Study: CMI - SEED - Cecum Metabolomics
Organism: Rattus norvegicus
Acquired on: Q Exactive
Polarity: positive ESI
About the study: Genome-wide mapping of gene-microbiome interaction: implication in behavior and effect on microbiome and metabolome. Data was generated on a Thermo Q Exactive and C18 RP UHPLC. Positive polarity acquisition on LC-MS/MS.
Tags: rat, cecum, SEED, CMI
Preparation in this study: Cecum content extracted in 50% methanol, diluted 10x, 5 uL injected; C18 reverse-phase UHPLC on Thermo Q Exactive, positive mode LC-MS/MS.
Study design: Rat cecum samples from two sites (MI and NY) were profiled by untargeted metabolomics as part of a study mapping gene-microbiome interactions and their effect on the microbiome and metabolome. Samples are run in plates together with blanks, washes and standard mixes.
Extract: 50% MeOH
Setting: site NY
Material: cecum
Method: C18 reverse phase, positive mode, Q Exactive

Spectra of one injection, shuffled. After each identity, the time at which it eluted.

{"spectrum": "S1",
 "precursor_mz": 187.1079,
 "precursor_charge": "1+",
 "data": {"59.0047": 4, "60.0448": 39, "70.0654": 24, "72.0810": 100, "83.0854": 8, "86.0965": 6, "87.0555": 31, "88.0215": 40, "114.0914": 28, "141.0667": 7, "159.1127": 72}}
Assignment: Composition C8H15N2O3+; not identified further. Class: Carboxylic acids and derivatives. Estimated probability 0.99. Elutes at 2.1 min.
Possible structures for C8H14N2O3 [M+H]+ (probability): 3-(hydroxymethyl)-6-propan-2-ylpiperazine-2,5-dione, CC(C)C1NC(=O)C(CO)NC1=O (38%); none of these (62%)
Peak formulas, by exact mass: 60.0448 C2H6NO+; 70.0654 C4H8N+; 72.0810 C4H10N+; 83.0854 C6H11+; 86.0965 C5H12N+; 87.0555 C3H7N2O+; 114.0914 C6H12NO+ (C2H3NO2 lost); 141.0667 C6H9N2O2+ (C2H6O lost); 159.1127 C7H15N2O2+ (CO lost)

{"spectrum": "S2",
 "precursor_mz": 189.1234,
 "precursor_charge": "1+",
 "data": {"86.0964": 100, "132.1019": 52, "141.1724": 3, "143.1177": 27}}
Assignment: Likely formula C8H16N2O3 ([M+H]+, ion C8H17N2O3+). Class: Carboxylic acids and derivatives. Estimated probability 0.98. Elutes at 0.6 min.
Possible structures for C8H16N2O3 [M+H]+ (probability): Gly-Ile, CCC(C)C(NC(=O)CN)C(=O)O (16%); Gly-Leu, CC(C)CC(NC(=O)CN)C(=O)O (12%); none of these (72%)
Peak formulas, by exact mass: 86.0964 C5H12N+; 132.1019 C6H14NO2+ (C2H3NO lost); 143.1177 C7H15N2O+ (CH2O2 lost)

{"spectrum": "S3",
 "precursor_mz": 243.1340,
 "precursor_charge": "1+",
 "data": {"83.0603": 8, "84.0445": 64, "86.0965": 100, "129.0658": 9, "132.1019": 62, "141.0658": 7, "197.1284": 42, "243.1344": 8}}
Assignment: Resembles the [M+H]+ spectrum of Pyroglutamylvaline (CC(C)C(NC(=O)C1CCC(=O)N1)C(=O)O, m/z 229.1183); the precursor differs by +CH2. 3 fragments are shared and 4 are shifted. That gives C11H18N2O4 ([M+H]+). Suggests one more CH2 (methylated form or homolog). The link is tentative. Elutes at 0.6 min.
Peak formulas, by exact mass: 84.0445 C4H6NO+; 86.0965 C5H12N+; 129.0658 C5H9N2O2+; 132.1019 C6H14NO2+; 197.1284 C10H17N2O2+ (CH2O2 lost); 243.1344 C11H19N2O4+ (precursor)

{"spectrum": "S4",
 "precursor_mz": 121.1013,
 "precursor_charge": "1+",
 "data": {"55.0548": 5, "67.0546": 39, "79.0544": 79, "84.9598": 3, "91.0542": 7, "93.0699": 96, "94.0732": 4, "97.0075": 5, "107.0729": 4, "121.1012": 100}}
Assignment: Composition C9H13+; not identified further. Estimated probability 1.00. Elutes at 2.7 min.
Peak formulas, by exact mass: 55.0548 C4H7+ (C5H6 lost); 67.0546 C5H7+ (C4H6 lost); 79.0544 C6H7+ (C3H6 lost); 91.0542 C7H7+ (C2H6 lost); 93.0699 C7H9+ (C2H4 lost); 121.1012 C9H13+ (precursor)

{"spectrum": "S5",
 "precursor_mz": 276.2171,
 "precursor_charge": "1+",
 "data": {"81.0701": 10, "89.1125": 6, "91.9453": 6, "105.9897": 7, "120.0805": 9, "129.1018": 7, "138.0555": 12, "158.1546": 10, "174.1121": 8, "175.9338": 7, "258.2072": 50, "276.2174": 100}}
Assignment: Tentative composition C14H30NO4+. Estimated probability 0.72. Elutes at 2.7 min.
Possible structures for C14H29NO4 [M+H]+ (probability): 2-(hydroxymethyl)-1-octylpiperidine-3,4,5-triol, CCCCCCCCN1CC(O)C(O)C(O)C1CO (13%); 2-(hydroxymethyl)-6-octan-4-ylpiperidine-3,4,5-triol, CCCCC(CCC)C1NC(CO)C(O)C(O)C1O (6%); CCCCCCCCC(O)C1NC(CO)C(O)C1O (5%); none of these (76%)
Peak formulas, by exact mass: 81.0701 C6H9+; 120.0805 C8H10N+; 158.1546 C9H20NO+; 174.1121 C8H16NO3+; 258.2072 C14H28NO3+ (H2O lost); 276.2174 C14H30NO4+ (precursor)

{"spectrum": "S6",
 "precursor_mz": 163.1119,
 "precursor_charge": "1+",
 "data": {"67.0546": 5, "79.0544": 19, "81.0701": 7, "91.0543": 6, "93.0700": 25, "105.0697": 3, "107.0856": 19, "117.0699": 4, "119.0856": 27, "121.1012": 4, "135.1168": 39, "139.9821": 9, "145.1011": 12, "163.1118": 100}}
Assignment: Composition C11H15O+; not identified further. Estimated probability 1.00. Elutes at 2.7 min.
Peak formulas, by exact mass: 67.0546 C5H7+ (C6H8O lost); 79.0544 C6H7+ (C5H8O lost); 81.0701 C6H9+ (C5H6O lost); 91.0543 C7H7+ (C4H8O lost); 93.0700 C7H9+ (C4H6O lost); 105.0697 C8H9+ (C3H6O lost); 107.0856 C8H11+ (C3H4O lost); 117.0699 C9H9+ (C2H6O lost); 119.0856 C9H11+ (C2H4O lost); 121.1012 C9H13+ (C2H2O lost); 135.1168 C10H15+ (CO lost); 145.1011 C11H13+ (H2O lost); 163.1118 C11H15O+ (precursor)

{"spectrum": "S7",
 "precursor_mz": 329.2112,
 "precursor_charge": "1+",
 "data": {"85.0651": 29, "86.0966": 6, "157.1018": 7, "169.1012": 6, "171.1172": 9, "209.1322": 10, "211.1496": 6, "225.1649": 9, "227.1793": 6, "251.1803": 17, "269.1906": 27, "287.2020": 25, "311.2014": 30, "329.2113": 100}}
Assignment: Level 4: C21H29O3+. Elutes at 2.6 min.
Peak formulas, by exact mass: 85.0651 C5H9O+; 157.1018 C12H13+; 169.1012 C13H13+; 171.1172 C13H15+; 209.1322 C16H17+; 227.1793 C17H23+; 251.1803 C19H23+ (C2H6O3 lost); 269.1906 C19H25O+ (C2H4O2 lost); 311.2014 C21H27O2+ (H2O lost); 329.2113 C21H29O3+ (precursor)

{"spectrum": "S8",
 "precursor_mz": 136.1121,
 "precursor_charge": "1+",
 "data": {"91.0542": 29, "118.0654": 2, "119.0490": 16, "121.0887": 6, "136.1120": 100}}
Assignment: Composition C9H14N+; not identified further. Estimated probability 1.00. Elutes at 0.5 min.
Peak formulas, by exact mass: 91.0542 C7H7+ (C2H7N lost); 121.0887 C8H11N+•; 136.1120 C9H14N+ (precursor)

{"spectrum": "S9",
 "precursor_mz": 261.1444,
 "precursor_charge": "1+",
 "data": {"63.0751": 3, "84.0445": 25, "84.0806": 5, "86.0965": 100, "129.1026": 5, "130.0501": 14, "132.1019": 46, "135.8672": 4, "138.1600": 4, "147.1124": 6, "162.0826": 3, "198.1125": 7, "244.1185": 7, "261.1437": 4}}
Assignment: C11H20N2O5, seen as [M+H]+. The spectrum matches gamma-Glutamylleucine, CC(C)CC(NC(=O)CCC(N)C(=O)O)C(=O)O (MSI level 2). Regioisomers cannot be ruled out by MS2. (Organic acids and derivatives / Carboxylic acids and derivatives). Elutes at 0.8 min.
Peak formulas, by exact mass: 84.0445 C4H6NO+; 86.0965 C5H12N+; 130.0501 C5H8NO3+; 132.1019 C6H14NO2+; 198.1125 C10H16NO3+ (CH5NO2 lost); 244.1185 C11H18NO5+ (NH3 lost); 261.1437 C11H21N2O5+ (precursor)

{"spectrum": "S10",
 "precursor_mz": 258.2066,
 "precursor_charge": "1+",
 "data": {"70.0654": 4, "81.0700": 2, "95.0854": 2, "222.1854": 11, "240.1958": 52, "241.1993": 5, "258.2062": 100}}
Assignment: Likely formula C14H27NO3 ([M+H]+, ion C14H28NO3+). Estimated probability 0.95. Elutes at 2.6 min.
Possible structures for C14H27NO3 [M+H]+ (probability): CC1NC(CCCCCCCC(=O)O)CCC1O (21%); none of these (79%)
Peak formulas, by exact mass: 70.0654 C4H8N+; 95.0854 C7H11+; 222.1854 C14H24NO+ (2 H2O lost); 240.1958 C14H26NO2+ (H2O lost); 258.2062 C14H28NO3+ (precursor)

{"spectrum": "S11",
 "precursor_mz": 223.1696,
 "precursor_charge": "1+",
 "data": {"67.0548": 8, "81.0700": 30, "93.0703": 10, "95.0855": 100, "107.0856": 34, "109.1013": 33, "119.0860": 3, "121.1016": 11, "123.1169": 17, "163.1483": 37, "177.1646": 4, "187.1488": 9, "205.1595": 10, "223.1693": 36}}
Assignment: Composition C14H23O2+; not identified further. Estimated probability 1.00. Elutes at 2.6 min.
Peak formulas, by exact mass: 67.0548 C5H7+; 81.0700 C6H9+; 93.0703 C7H9+; 95.0855 C7H11+; 107.0856 C8H11+; 109.1013 C8H13+; 121.1016 C9H13+; 123.1169 C9H15+; 163.1483 C12H19+ (C2H4O2 lost); 187.1488 C14H19+ (2 H2O lost); 205.1595 C14H21O+ (H2O lost); 223.1693 C14H23O2+ (precursor)

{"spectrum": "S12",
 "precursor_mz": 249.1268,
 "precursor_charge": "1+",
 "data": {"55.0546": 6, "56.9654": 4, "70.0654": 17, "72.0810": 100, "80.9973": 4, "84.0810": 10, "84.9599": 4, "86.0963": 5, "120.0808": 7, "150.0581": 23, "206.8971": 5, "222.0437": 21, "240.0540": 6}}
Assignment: [M+H]+ of C10H20N2O3S; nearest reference CSCCC(NC(=O)C(N)C(C)C)C(=O)O, or a close isomer. Belongs to Organic acids and derivatives / Carboxylic acids and derivatives. Elutes at 0.5 min.
Peak formulas, by exact mass: 55.0546 C4H7+; 70.0654 C4H8N+; 72.0810 C4H10N+; 84.0810 C5H10N+; 86.0963 C5H12N+; 150.0581 C5H12NO2S+ (C5H9NO lost)

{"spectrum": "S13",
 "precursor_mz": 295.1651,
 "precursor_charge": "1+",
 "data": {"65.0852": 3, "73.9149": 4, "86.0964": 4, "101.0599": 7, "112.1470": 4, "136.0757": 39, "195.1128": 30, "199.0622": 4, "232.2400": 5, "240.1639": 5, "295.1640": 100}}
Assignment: Composition C15H23N2O4+; not identified further. Estimated probability 0.99. Elutes at 2.1 min.
Peak formulas, by exact mass: 86.0964 C5H12N+; 101.0599 C5H9O2+; 136.0757 C8H10NO+; 195.1128 C10H15N2O2+; 199.0622 C12H9NO2+•; 295.1640 C15H23N2O4+ (precursor)

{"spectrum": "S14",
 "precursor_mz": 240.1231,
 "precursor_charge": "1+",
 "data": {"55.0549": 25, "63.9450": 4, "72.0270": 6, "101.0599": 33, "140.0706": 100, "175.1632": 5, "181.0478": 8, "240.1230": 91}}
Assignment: Composition C12H18NO4+; not identified further. Estimated probability 0.99. Elutes at 1.0 min.
Possible structures for C12H17NO4 [M+H]+ (probability): CCc1c(O)c(=O)ccn1CCCCC(=O)O (in silico) (17%); none of these (83%)
Peak formulas, by exact mass: 55.0549 C4H7+; 101.0599 C5H9O2+; 140.0706 C7H10NO2+; 240.1230 C12H18NO4+ (precursor)

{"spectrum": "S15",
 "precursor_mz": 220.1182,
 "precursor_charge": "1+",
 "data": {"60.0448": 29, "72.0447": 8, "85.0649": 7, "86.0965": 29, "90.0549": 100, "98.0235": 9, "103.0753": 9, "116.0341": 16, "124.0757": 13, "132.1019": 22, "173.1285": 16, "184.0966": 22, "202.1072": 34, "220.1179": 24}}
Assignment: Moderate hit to pantothenic acid, CC(C)(CO)C(O)C(=O)NCCC(=O)O; C9H17NO5 as [M+H]+. The formula is firmer than the structure. (Organooxygen compounds). Elutes at 0.5 min.
Peak formulas, by exact mass: 72.0447 C3H6NO+; 85.0649 C5H9O+; 86.0965 C5H12N+; 90.0549 C3H8NO2+; 98.0235 C4H4NO2+; 103.0753 C5H11O2+; 116.0341 C4H6NO3+; 124.0757 C7H10NO+ (C2H8O4 lost); 184.0966 C9H14NO3+ (2 H2O lost); 202.1072 C9H16NO4+ (H2O lost); 220.1179 C9H18NO5+ (precursor)

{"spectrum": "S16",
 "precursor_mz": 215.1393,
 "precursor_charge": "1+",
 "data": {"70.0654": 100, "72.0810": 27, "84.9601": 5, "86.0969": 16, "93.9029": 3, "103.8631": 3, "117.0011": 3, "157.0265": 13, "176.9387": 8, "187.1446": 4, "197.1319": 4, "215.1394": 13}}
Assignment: Likely formula C10H18N2O3 ([M+H]+, ion C10H19N2O3+). Class: Carboxylic acids and derivatives. Estimated probability 0.97. Elutes at 2.5 min.
Possible structures for C10H18N2O3 [M+H]+ (probability): H-Pro-Val-OH, CC(C)C(NC(=O)C1CCCN1)C(=O)O (31%); none of these (69%)
Peak formulas, by exact mass: 70.0654 C4H8N+; 72.0810 C4H10N+; 86.0969 C5H12N+; 215.1394 C10H19N2O3+ (precursor)

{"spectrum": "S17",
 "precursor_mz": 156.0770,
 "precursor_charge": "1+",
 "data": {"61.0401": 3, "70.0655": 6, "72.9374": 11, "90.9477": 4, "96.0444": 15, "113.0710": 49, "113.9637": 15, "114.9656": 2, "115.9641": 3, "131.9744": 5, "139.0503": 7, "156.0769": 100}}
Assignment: Likely formula C6H9N3O2 ([M+H]+, ion C6H10N3O2+). Class: Diazines. Estimated probability 0.94. Elutes at 2.6 min.
Possible structures for C6H9N3O2 [M+H]+ (probability): 6-amino-5-ethyl-1H-pyrimidine-2,4-dione, CCc1c(N)[nH]c(=O)[nH]c1=O (30%); none of these (70%)
Peak formulas, by exact mass: 70.0655 C4H8N+ (C2H2N2O2 lost); 96.0444 C5H6NO+ (CH4N2O lost); 113.0710 C5H9N2O+ (HNCO lost); 139.0503 C6H7N2O2+ (NH3 lost); 156.0769 C6H10N3O2+ (precursor)

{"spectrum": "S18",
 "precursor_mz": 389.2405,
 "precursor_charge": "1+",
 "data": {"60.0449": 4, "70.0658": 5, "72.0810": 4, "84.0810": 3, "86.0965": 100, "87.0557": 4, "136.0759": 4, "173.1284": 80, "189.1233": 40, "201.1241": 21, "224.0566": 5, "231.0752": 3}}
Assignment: Likely formula C17H32N4O6 ([M+H]+, ion C17H33N4O6+). Class: Polypeptides. Estimated probability 0.98. Elutes at 2.5 min.
Possible structures for C17H32N4O6 [M+H]+ (probability): CC(C)CC(NC(=O)C(N)CO)C(=O)NC(CC(C)C)C(=O)NCC(=O)O (in silico) (12%); CCC(C)C(NC(=O)C(N)CO)C(=O)NC(CC(C)C)C(=O)NCC(=O)O (in silico) (3%); none of these (85%)
Peak formulas, by exact mass: 70.0658 C4H8N+; 72.0810 C4H10N+; 86.0965 C5H12N+; 136.0759 C8H10NO+; 173.1284 C8H17N2O2+; 189.1233 C8H17N2O3+; 201.1241 C9H17N2O3+

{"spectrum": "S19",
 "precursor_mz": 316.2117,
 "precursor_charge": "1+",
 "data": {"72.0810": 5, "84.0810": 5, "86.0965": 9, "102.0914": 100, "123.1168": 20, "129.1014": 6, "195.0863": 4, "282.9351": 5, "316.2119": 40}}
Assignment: Likely formula C16H29NO5 ([M+H]+, ion C16H30NO5+). Class: Fatty Acyls. Estimated probability 0.95. Elutes at 2.1 min.
Possible structures for C16H29NO5 [M+H]+ (probability): COC(=O)CCC(=O)OCCN1C(C)(C)CC(O)CC1(C)C (10%); CC1(C)CC(OC(=O)CCCC(=O)O)CC(C)(C)N1CCO (in silico) (4%); COC(=O)CCC(=O)OC1CC(C)(C)N(CCO)C(C)(C)C1 (in silico) (4%); none of these (82%)
Peak formulas, by exact mass: 72.0810 C4H10N+; 84.0810 C5H10N+; 86.0965 C5H12N+; 102.0914 C5H12NO+; 123.1168 C9H15+; 316.2119 C16H30NO5+ (precursor)

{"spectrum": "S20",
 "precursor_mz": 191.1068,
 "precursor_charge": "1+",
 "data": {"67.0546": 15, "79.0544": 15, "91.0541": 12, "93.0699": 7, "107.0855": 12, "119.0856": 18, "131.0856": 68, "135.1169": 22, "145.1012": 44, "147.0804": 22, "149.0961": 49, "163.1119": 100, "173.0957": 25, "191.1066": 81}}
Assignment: Composition C12H15O2+; not identified further. Estimated probability 1.00. Elutes at 2.7 min.
Peak formulas, by exact mass: 67.0546 C5H7+; 79.0544 C6H7+; 91.0541 C7H7+; 93.0699 C7H9+ (C5H6O2 lost); 107.0855 C8H11+ (C4H4O2 lost); 119.0856 C9H11+ (C3H4O2 lost); 131.0856 C10H11+ (C2H4O2 lost); 135.1169 C10H15+ (C2O2 lost); 145.1012 C11H13+ (CH2O2 lost); 147.0804 C10H11O+ (C2H4O lost); 149.0961 C10H13O+ (C2H2O lost); 163.1119 C11H15O+ (CO lost); 173.0957 C12H13O+ (H2O lost); 191.1066 C12H15O2+ (precursor)

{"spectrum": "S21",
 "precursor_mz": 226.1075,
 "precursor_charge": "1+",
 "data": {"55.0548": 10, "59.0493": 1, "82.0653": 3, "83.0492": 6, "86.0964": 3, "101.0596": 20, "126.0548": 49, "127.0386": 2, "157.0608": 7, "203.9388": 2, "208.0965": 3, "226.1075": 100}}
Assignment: Tentative composition C11H16NO4+. Estimated probability 0.63. Elutes at 0.7 min.
Possible structures for C11H15NO4 [M+H]+ (probability): 5-(3-hydroxy-2-methyl-4-oxo-1-pyridinyl)pentanoic acid, Cc1c(O)c(=O)ccn1CCCCC(=O)O (35%); none of these (65%)
Peak formulas, by exact mass: 55.0548 C4H7+; 82.0653 C5H8N+; 83.0492 C5H7O+; 86.0964 C5H12N+; 101.0596 C5H9O2+; 126.0548 C6H8NO2+; 127.0386 C6H7O3+ (C5H9NO lost); 208.0965 C11H14NO3+ (H2O lost); 226.1075 C11H16NO4+ (precursor)

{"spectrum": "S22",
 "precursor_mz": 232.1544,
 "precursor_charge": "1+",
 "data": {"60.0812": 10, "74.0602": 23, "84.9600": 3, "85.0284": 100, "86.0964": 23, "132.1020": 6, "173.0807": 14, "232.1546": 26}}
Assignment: Lipid: CAR 4:0 (C11H21NO4, [M+H]+). Elutes at 0.7 min.
Peak formulas, by exact mass: 60.0812 C3H10N+; 74.0602 C3H8NO+; 85.0284 C4H5O2+; 86.0964 C5H12N+; 132.1020 C6H14NO2+; 173.0807 C8H13O4+ (C3H9N lost); 232.1546 C11H22NO4+ (precursor)

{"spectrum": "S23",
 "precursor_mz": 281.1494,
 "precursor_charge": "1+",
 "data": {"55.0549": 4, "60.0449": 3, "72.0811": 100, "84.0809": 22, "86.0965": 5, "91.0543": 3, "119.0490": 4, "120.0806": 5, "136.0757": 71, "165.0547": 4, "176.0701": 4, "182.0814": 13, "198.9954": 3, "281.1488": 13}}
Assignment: Level 3: C14H20N2O4 | [M+H]+ | Val-Tyr or isomer | C(c1ccc(O)cc1)C(NC(=O)C(N)C(C)C)C(=O)O. Belongs to Organic acids and derivatives > Carboxylic acids and derivatives. Elutes at 0.6 min.
Peak formulas, by exact mass: 55.0549 C4H7+; 72.0811 C4H10N+; 119.0490 C8H7O+; 136.0757 C8H10NO+; 165.0547 C9H9O3+; 182.0814 C9H12NO3+ (C5H9NO lost); 281.1488 C14H21N2O4+ (precursor)
